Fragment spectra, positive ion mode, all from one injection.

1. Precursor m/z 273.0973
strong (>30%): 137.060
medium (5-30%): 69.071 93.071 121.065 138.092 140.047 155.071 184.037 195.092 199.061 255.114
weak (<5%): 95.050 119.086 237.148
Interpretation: C12H17O7+; most likely C12H16O7 as [M+H]+. No structure assigned. (p = 0.95). Elutes at 6.6 min.
Possible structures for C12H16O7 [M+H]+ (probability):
2,3-dihydroxypropyl 4-hydroxy-3,5-dimethoxybenzoate, COc1cc(C(=O)OCC(O)CO)cc(OC)c1O (0.08)
COc1cc(C(=O)OC(CO)CO)cc(OC)c1O (0.03)
none of these (0.89)
Peaks:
69.071 C5H9+
93.071 C7H9+ (C5H8O7 lost)
95.050 C6H7O+ (C6H10O6 lost)
119.086 C9H11+ (C3H6O7 lost)
121.065 C8H9O+ (C4H8O6 lost)
137.060 C8H9O2+ (C4H8O5 lost)
140.047 C7H8O3+•
155.071 C8H11O3+ (C4H6O4 lost)
184.037 C8H8O5+•
199.061 C9H11O5+ (C3H6O2 lost)

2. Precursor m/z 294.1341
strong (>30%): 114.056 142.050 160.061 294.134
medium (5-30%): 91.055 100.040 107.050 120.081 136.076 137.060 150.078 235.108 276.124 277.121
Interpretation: C15H20NO5+; most likely C15H19NO5 as [M+H]+. No structure assigned. (p = 0.84). Elutes at 6.7 min.
Peaks:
91.055 C7H7+
100.040 C4H6NO2+ (C11H14O3 lost)
107.050 C7H7O+ (C8H13NO4 lost)
114.056 C5H8NO2+ (C10H12O3 lost)
120.081 C8H10N+ (C7H10O5 lost)
136.076 C8H10NO+ (C7H10O4 lost)
137.060 C8H9O2+ (C7H11NO3 lost)
142.050 C6H8NO3+ (C9H12O2 lost)
150.078 C5H12NO4+ (C10H8O lost)
160.061 C6H10NO4+ (C9H10O lost)
276.124 C15H18NO4+ (H2O lost)
294.134 precursor

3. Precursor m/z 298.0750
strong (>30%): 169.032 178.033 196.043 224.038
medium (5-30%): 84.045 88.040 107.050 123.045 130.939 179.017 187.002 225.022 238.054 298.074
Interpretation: Composition C13H16NO5S+; not identified further. (p = 0.94). Elutes at 6.6 min.
Peaks:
84.045 C4H6NO+
88.040 C3H6NO2+
107.050 C7H7O+ (C6H9NO4S lost)
123.045 C7H7O2+ (C6H9NO3S lost)
169.032 C8H9O2S+ (C5H7NO3 lost)
178.033 C9H8NOS+ (C4H8O4 lost)
179.017 C9H7O2S+ (C4H9NO3 lost)
196.043 C9H10NO2S+ (C4H6O3 lost)
224.038 C10H10NO3S+ (C3H6O2 lost)
225.022 C10H9O4S+ (C3H7NO lost)
238.054 C11H12NO3S+ (C2H4O2 lost)
298.074 precursor

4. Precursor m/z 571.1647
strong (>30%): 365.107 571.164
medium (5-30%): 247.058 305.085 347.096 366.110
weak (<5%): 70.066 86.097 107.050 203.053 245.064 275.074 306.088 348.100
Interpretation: C23H32NaO15+; most likely C23H32O15 as [M+Na]+. No structure assigned. Class: Organooxygen compounds. (p = 0.94). Elutes at 6.5 min.
Peaks:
107.050 C7H7O+
245.064 C8H14NaO7+
247.058 C11H12NaO5+
275.074 C9H16NaO8+
347.096 C12H20NaO10+
365.107 C12H22NaO11+
571.164 precursor

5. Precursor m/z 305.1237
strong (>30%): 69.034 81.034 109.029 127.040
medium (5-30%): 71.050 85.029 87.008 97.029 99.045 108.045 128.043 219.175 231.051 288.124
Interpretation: Composition C13H21O8+; not identified further. (p = 0.93). Elutes at 6.5 min.
Peaks:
69.034 C4H5O+
71.050 C4H7O+
81.034 C5H5O+
85.029 C4H5O2+
87.008 C3H3O3+
97.029 C5H5O2+
99.045 C5H7O2+
109.029 C6H5O2+ (C7H16O6 lost)
127.040 C6H7O3+ (C7H14O5 lost)
231.051 C9H11O7+ (C4H10O lost)

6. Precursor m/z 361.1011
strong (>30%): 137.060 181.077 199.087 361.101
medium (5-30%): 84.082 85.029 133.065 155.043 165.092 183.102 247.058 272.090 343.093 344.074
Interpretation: C15H18N2NaO7+; most likely C15H18N2O7 as [M+Na]+. No structure assigned. (p = 0.94). Elutes at 6.6 min.
Peaks:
84.082 C5H10N+
85.029 C4H5O2+
133.065 C9H9O+
137.060 C8H9O2+
155.043 C4H8N2NaO3+
165.092 C10H13O2+ (C5H5N2NaO5 lost)
181.077 C12H9N2+ (C3H9NaO7 lost)
183.102 C10H15O3+ (C5H3N2NaO4 lost)
199.087 C12H11N2O+ (C3H7NaO6 lost)
272.090 C12H16O7+•
361.101 precursor

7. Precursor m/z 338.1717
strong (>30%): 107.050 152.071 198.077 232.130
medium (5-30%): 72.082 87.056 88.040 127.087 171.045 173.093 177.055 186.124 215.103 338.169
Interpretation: C16H24N3O5+; most likely C16H23N3O5 as [M+H]+. No structure assigned. Class: Carboxylic acids and derivatives. (p = 0.97). Elutes at 6.7 min.
Peaks:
72.082 C4H10N+
87.056 C3H7N2O+
88.040 C3H6NO2+
107.050 C7H7O+
127.087 C6H11N2O+
152.071 C8H10NO2+ (C8H14N2O3 lost)
171.045 C11H7O2+ (C5H17N3O3 lost)
173.093 C7H13N2O3+ (C9H11NO2 lost)
177.055 C10H9O3+ (C6H15N3O2 lost)
186.124 C8H16N3O2+ (C8H8O3 lost)
198.077 C9H12NO4+ (C7H12N2O lost)
215.103 C9H15N2O4+ (C7H9NO lost)
232.130 C9H18N3O4+ (C7H6O lost)
338.169 precursor

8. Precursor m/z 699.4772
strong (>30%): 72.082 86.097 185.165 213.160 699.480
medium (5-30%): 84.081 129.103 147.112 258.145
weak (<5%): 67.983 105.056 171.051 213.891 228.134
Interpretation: Composition C33H63N8O8+; not identified further. Class: Carboxylic acids and derivatives. (p = 0.99). Elutes at 6.7 min.
Peaks:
72.082 C4H10N+
84.081 C5H10N+
86.097 C5H12N+
129.103 C6H13N2O+
171.051 C4H11O7+
185.165 C10H21N2O+
213.160 C11H21N2O2+
258.145 C11H20N3O4+
699.480 precursor

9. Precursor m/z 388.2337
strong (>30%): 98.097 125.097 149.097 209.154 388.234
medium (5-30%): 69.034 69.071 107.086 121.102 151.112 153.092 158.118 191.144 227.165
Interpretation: Composition C19H34NO7+; not identified further. (p = 1.00). Elutes at 6.8 min.
Peaks:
69.034 C4H5O+
69.071 C5H9+
107.086 C8H11+
121.102 C9H13+
125.097 C8H13O+
149.097 C10H13O+
151.112 C10H15O+
153.092 C9H13O2+
158.118 C8H16NO2+
191.144 C13H19O+ (C6H15NO6 lost)
209.154 C13H21O2+ (C6H13NO5 lost)
227.165 C13H23O3+ (C6H11NO4 lost)
388.234 precursor

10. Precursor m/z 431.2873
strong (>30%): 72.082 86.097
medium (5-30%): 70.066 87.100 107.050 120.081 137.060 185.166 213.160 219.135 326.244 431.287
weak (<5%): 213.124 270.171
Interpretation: C20H39N4O6+; most likely C20H38N4O6 as [M+H]+. No structure assigned. Class: Polypeptides. (p = 0.96). Elutes at 6.7 min.
Peaks:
70.066 C4H8N+
72.082 C4H10N+
86.097 C5H12N+
107.050 C7H7O+
120.081 C8H10N+
137.060 C8H9O2+
185.166 C10H21N2O+
213.124 C10H17N2O3+
213.160 C11H21N2O2+
219.135 C9H19N2O4+
270.171 C14H24NO4+ (C6H15N3O2 lost)
431.287 precursor

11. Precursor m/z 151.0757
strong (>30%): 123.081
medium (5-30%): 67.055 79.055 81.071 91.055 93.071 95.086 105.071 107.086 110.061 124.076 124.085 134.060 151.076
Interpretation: Composition C9H11O2+; not identified further. (p = 1.00). Elutes at 6.5 min.
Possible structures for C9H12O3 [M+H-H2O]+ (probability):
4-(cyclopenten-1-yl)-4-oxobutanoic acid, O=C(O)CCC(=O)C1=CCCC1 (0.12)
3-(4-oxocyclohex-2-en-1-yl)propanoic acid, O=C(O)CCC1C=CC(=O)CC1 (0.08)
none of these (0.80)
Peaks:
67.055 C5H7+ (C4H4O2 lost)
79.055 C6H7+ (C3H4O2 lost)
81.071 C6H9+ (C3H2O2 lost)
91.055 C7H7+ (C2H4O2 lost)
93.071 C7H9+ (C2H2O2 lost)
95.086 C7H11+ (C2O2 lost)
105.071 C8H9+ (CH2O2 lost)
107.086 C8H11+ (CO2 lost)
123.081 C8H11O+ (CO lost)
151.076 precursor

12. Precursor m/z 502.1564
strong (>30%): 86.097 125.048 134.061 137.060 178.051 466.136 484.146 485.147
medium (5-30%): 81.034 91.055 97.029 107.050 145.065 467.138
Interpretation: C21H28NO13+; most likely C21H27NO13 as [M+H]+. No structure assigned. (p = 0.84). Elutes at 6.5 min.
Peaks:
81.034 C5H5O+
86.097 C5H12N+
91.055 C7H7+
97.029 C5H5O2+
107.050 C7H7O+
125.048 C6H7NO2+•
134.061 C8H8NO+
137.060 C8H9O2+
145.065 C10H9O+
178.051 C9H8NO3+
466.136 C21H24NO11+ (2 H2O lost)
484.146 C21H26NO12+ (H2O lost)

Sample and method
Species: Cyrtopodium glutiniferum
Acquired on: Q Exactive Plus
Preparation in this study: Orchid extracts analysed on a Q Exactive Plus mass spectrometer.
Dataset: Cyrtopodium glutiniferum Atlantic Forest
